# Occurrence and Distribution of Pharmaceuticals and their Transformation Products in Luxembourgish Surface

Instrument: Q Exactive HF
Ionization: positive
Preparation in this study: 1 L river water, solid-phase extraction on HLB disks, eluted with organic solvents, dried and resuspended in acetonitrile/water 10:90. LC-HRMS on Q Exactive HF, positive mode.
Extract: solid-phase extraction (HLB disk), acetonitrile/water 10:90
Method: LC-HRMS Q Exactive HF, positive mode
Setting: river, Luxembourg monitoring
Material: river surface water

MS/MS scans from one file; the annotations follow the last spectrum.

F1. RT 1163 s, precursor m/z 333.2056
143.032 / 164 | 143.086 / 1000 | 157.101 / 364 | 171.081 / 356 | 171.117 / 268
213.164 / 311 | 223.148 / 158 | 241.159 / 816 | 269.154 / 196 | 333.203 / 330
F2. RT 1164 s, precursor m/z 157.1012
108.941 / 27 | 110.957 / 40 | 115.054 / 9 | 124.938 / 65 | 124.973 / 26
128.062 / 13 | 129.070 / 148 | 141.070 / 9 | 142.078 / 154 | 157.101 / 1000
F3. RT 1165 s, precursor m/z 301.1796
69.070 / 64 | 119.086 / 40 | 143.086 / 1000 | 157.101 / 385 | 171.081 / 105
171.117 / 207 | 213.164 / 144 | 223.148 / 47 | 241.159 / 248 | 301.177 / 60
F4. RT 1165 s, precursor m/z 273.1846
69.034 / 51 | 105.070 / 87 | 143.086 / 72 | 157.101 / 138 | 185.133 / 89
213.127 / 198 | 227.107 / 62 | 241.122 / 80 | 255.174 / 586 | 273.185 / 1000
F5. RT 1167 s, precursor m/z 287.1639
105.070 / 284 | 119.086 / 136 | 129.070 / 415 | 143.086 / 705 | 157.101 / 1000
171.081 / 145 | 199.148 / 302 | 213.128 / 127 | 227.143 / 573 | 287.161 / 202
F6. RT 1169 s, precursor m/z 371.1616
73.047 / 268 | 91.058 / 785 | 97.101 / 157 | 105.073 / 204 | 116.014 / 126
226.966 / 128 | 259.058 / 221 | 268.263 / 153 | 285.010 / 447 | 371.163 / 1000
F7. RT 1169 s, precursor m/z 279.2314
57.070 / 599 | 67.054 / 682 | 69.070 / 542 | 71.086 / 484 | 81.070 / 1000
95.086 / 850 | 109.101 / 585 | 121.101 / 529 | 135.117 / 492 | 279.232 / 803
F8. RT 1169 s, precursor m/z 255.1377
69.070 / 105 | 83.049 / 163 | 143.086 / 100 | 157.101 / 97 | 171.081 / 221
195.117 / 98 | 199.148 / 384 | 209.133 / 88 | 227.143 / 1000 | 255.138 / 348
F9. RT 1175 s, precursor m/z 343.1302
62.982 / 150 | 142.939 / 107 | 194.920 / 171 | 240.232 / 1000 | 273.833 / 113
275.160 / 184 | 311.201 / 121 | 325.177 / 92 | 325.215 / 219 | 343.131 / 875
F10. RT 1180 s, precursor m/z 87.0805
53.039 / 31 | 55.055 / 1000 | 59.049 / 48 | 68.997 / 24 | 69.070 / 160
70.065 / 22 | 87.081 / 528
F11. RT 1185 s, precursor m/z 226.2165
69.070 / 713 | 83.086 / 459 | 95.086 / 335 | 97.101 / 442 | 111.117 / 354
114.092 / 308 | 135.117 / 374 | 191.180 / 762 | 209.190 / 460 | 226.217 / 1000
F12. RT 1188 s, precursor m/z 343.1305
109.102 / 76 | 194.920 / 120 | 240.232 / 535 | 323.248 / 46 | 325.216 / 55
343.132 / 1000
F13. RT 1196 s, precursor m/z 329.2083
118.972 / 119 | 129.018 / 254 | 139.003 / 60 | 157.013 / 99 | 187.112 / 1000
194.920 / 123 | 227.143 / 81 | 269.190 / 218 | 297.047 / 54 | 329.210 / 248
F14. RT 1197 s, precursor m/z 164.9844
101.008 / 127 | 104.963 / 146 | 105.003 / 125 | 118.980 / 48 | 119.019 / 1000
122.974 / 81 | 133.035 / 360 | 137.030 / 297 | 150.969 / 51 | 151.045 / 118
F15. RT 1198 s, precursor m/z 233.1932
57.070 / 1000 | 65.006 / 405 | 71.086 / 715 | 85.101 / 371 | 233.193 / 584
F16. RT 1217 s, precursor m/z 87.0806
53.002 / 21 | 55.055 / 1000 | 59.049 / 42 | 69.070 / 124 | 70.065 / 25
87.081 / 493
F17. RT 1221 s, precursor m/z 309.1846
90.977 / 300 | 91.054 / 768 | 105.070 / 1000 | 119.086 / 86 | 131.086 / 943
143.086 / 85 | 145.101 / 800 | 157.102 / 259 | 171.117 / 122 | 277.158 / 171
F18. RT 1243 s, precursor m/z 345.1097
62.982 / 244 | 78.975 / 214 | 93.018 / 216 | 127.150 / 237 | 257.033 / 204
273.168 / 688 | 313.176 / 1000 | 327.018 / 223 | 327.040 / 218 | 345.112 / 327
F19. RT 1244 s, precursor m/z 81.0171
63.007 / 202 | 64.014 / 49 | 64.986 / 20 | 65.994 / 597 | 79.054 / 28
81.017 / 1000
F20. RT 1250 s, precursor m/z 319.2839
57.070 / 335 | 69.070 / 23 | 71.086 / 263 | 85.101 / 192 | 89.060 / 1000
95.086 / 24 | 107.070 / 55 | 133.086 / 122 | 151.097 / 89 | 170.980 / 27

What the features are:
F1 (333.2056): Composition C20H29O4+; not identified further.
Peak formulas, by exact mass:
- 143.086 C11H11+ loss of C9H18O4
- 157.101 C12H13+ loss of C8H16O4
- 171.081 C12H11O+ loss of C8H18O3
- 171.117 C13H15+ loss of C7H14O4
- 213.164 C16H21+ loss of C4H8O4
- 223.148 C17H19+ loss of C3H10O4
- 241.159 C17H21O+ loss of C3H8O3
- 269.154 C18H21O2+ loss of C2H8O2
- 333.203 C20H29O4+ (precursor)
F2 (157.1012): Composition C12H13+; not identified further.
Peak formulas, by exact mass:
- 115.054 C9H7+ loss of C3H6
- 129.070 C10H9+ loss of C2H4
- 141.070 C11H9+ loss of CH4
- 142.078 C11H10+•
- 157.101 C12H13+ (precursor)
F3 (301.1796): Composition C19H25O3+; not identified further.
Peak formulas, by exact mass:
- 69.070 C5H9+
- 143.086 C11H11+ loss of C8H14O3
- 157.101 C12H13+ loss of C7H12O3
- 171.081 C12H11O+ loss of C7H14O2
- 171.117 C13H15+ loss of C6H10O3
- 213.164 C16H21+ loss of C3H4O3
- 223.148 C17H19+ loss of C2H6O3
- 241.159 C17H21O+ loss of C2H4O2
- 301.177 C19H25O3+ (precursor)
F4 (273.1846): Composition C18H25O2+; not identified further.
Peak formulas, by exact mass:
- 69.034 C4H5O+
- 105.070 C8H9+ loss of C10H16O2
- 143.086 C11H11+ loss of C7H14O2
- 157.101 C12H13+ loss of C6H12O2
- 185.133 C14H17+ loss of C4H8O2
- 213.127 C15H17O+ loss of C3H8O
- 255.174 C18H23O+ loss of H2O
- 273.185 C18H25O2+ (precursor)
F5 (287.1639): Composition C18H23O3+; not identified further.
Peak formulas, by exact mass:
- 105.070 C8H9+ loss of C10H14O3
- 119.086 C9H11+ loss of C9H12O3
- 129.070 C10H9+ loss of C8H14O3
- 143.086 C11H11+ loss of C7H12O3
- 157.101 C12H13+ loss of C6H10O3
- 171.081 C12H11O+ loss of C6H12O2
- 199.148 C15H19+ loss of C3H4O3
- 213.128 C15H17O+ loss of C3H6O2
- 227.143 C16H19O+ loss of C2H4O2
F6 (371.1616): Unassigned.
F7 (279.2314): Composition C18H31O2+; not identified further.
Peak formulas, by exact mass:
- 57.070 C4H9+
- 67.054 C5H7+
- 69.070 C5H9+
- 71.086 C5H11+
- 81.070 C6H9+ loss of C12H22O2
- 95.086 C7H11+ loss of C11H20O2
- 109.101 C8H13+ loss of C10H18O2
- 121.101 C9H13+ loss of C9H18O2
- 135.117 C10H15+ loss of C8H16O2
- 279.232 C18H31O2+ (precursor)
F8 (255.1377): Composition C17H19O2+; not identified further.
Peak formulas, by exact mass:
- 69.070 C5H9+ loss of C12H10O2
- 83.049 C5H7O+ loss of C12H12O
- 143.086 C11H11+ loss of C6H8O2
- 157.101 C12H13+ loss of C5H6O2
- 171.081 C12H11O+ loss of C5H8O
- 195.117 C15H15+ loss of C2H4O2
- 199.148 C15H19+ loss of C2O2
- 209.133 C16H17+ loss of CH2O2
- 227.143 C16H19O+ loss of CO
- 255.138 C17H19O2+ (precursor)
F9 (343.1302): No confident match or formula.
F10 (87.0805): Ion C5H11O+, likely [M+H]+ of C5H10O; structure open.
Possible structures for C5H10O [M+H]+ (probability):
- Pentanal, CCCCC=O (0.06)
- 2-Pentanone, CCCC(C)=O (0.05)
- Isovaleraldehyde, CC(C)CC=O (0.05)
- not listed (0.84)
Peak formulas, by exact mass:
- 55.055 C4H7+ loss of CH4O
- 59.049 C3H7O+ loss of C2H4
- 69.070 C5H9+ loss of H2O
- 87.081 C5H11O+ (precursor)
F11 (226.2165): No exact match. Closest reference: FA 18:1 amide ([M+H]+ 282.2791), shifted by -56.0626 (-C4H8). 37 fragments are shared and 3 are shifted. So [M+H]+ of C14H27NO. Likely change: C4H8 fewer (shorter chain).
Peak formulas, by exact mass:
- 69.070 C5H9+ loss of C9H19NO
- 83.086 C6H11+ loss of C8H17NO
- 95.086 C7H11+ loss of C7H17NO
- 97.101 C7H13+ loss of C7H15NO
- 111.117 C8H15+ loss of C6H13NO
- 114.092 C6H12NO+ loss of C8H16
- 191.180 C14H23+ loss of H2O + NH3
- 209.190 C14H25O+ loss of NH3
- 226.217 C14H28NO+ (precursor)
F12 (343.1305): Not annotated.
F13 (329.2083): No confident match or formula.
F14 (164.9844): No confident match or formula.
F15 (233.1932): Ion C13H29OS+, likely [M+H]+ of C13H28OS; structure open.
Possible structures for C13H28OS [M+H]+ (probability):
- 1-methylsulfinyldodecane, CCCCCCCCCCCCS(C)=O (0.47)
- not listed (0.53)
Peak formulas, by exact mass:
- 57.070 C4H9+ loss of C9H20OS
- 65.006 CH5OS+ loss of C12H24
- 71.086 C5H11+ loss of C8H18OS
- 85.101 C6H13+ loss of C7H16OS
- 233.193 C13H29OS+ (precursor)
F16 (87.0806): Ion C5H11O+, likely [M+H]+ of C5H10O; structure open.
Possible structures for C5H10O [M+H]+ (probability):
- Pentanal, CCCCC=O (0.06)
- 2-Pentanone, CCCC(C)=O (0.05)
- Isovaleraldehyde, CC(C)CC=O (0.05)
- not listed (0.84)
Peak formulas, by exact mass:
- 55.055 C4H7+ loss of CH4O
- 59.049 C3H7O+ loss of C2H4
- 69.070 C5H9+ loss of H2O
- 87.081 C5H11O+ (precursor)
F17 (309.1846): Composition C21H25O2+; not identified further.
Peak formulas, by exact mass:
- 91.054 C7H7+
- 105.070 C8H9+
- 119.086 C9H11+ loss of C12H14O2
- 131.086 C10H11+ loss of C11H14O2
- 143.086 C11H11+ loss of C10H14O2
- 145.101 C11H13+ loss of C10H12O2
- 157.102 C12H13+ loss of C9H12O2
- 171.117 C13H15+ loss of C8H10O2
- 277.158 C20H21O+ loss of CH4O
F18 (345.1097): No annotation.
F19 (81.0171): Unknown.
F20 (319.2839): C18H38O4, seen as [M+H]+. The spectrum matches Triethylene Glycol Monododecyl Ether, CCCCCCCCCCCCOCCOCCOCCO (MSI level 2). Chain isomers are possible.
Peak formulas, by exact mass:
- 57.070 C4H9+
- 71.086 C5H11+
- 85.101 C6H13+
- 107.070 C4H11O3+
- 151.097 C6H15O4+ loss of C12H24
